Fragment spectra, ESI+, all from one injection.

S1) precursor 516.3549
strong (>30%): 373.185 [C18H29O8+] 103.039 [C4H7O3+] 291.231 [C19H31O2+] 121.065 [C8H9O+] 241.143 [C13H21O4+] 165.089 [C10H13O2+] 516.352 [C27H50NO8+ precursor] 131.069 [C6H11O3+] 247.204 [C17H27O+] 135.081 [C9H11O+] 499.326 [C27H47O8+ (NH3 lost)] 89.060
medium (5-30%): 133.088 179.106 [C11H15O2+] 235.117 [C10H19O6+] 87.045 [C4H7O2+] 327.181 [C17H27O6+] 221.116 [C13H17O3+] 309.170 175.096 [C8H15O4+] 191.093 [C8H15O5+] 292.229 [C18H30NO2+] 91.055 [C7H7+] 147.080 [C10H11O+] 119.087 [C9H11+] 163.095 [C7H15O4+] 305.249 [C20H33O2+] 85.102 [C6H13+]
-> Ion formula C27H50NO8+; adduct and structure open. Confidence 0.98. RT 4.1 min.

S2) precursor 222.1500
strong (>30%): 106.066 [C7H8N+]
medium (5-30%): 149.134 [C11H17+ (C2H3NO2 lost)] 186.126 [C13H16N+ (2 H2O lost)] 91.055 [C7H7+] 153.990 107.071 130.062 94.067 88.973 93.057 152.999 204.136 [C13H18NO+ (H2O lost)] 95.051 [C6H7O+] 120.082 [C8H10N+] 171.081 118.923 82.072 132.078
weak (<5%): 147.103 105.041
-> Ion formula C13H20NO2+; adduct and structure open. Confidence 0.96. RT 3.0 min.

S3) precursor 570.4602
strong (>30%): 371.226 [C16H35O9+] 133.085 [C6H13O3+] 89.060 [C4H9O2+] 177.112 [C8H17O4+] 570.454 [C29H64NO9+ precursor]
medium (5-30%): 221.136 [C10H21O5+] 372.231 265.170 327.198 [C14H31O8+] 371.166 553.437 [C29H61O9+ (NH3 lost)] 183.211 [C13H27+] 266.174 [C15H24NO3+] 134.088 176.111 390.257 216.148 351.921 296.100 168.077 287.209 188.142 [C13H18N+] 348.127 425.336 81.032 [C5H5O+] 353.204 190.958 444.220
-> C29H64NO9+; most likely C29H60O9 as [M+NH4]+. No structure assigned. Confidence 0.92. RT 4.4 min.
Structure candidates for C29H60O9 [M+NH4]+, most likely first: CCCCCCCCCCCCCOCCOCCOCCOCCOCCOCCOCCOCCO 0.10; CC(C)CCCCCCCCCCOCCOCCOCCOCCOCCOCCOCCOCCO 0.03; not listed 0.87

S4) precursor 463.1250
strong (>30%): 343.080 [C18H15O7+] 463.122 [C22H23O11+ precursor] 313.069 [C17H13O6+] 427.101 [C22H19O9+ (2 H2O lost)]
medium (5-30%): 445.111 [C22H21O10+ (H2O lost)] 299.051 367.080 [C20H15O7+ (C2H8O4 lost)] 283.058 [C16H11O5+] 344.086 314.075 409.089 [C22H17O8+ (3 H2O lost)] 325.065 446.110 300.057 282.051 341.067 [C18H13O7+] 397.095 [C21H17O8+ (CH6O3 lost)] 301.066 328.056 381.097 [C21H17O7+ (CH6O4 lost)] 353.101 [C20H17O6+] 428.104 410.094 254.057 298.047
weak (<5%): 385.096 [C20H17O8+ (C2H6O3 lost)] 243.033 [C6H11O10+] 311.056 [C17H11O6+]
-> Ion formula C22H23O11+; adduct and structure open. Likely class: Flavonoids. Confidence 1.00. RT 2.1 min.

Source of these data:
MS platform: Maxis II HD Bruker q-TOF
Preparation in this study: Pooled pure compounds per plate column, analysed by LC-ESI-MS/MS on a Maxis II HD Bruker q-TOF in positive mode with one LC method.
Material: 7-(2-aminophenyl)heptanoic acid
Run type: standard
Study: NIH NGC Natural Products 2406 Standards analyzed by untargeted LC-MS/MS in positive ionization mode - part 1
Repository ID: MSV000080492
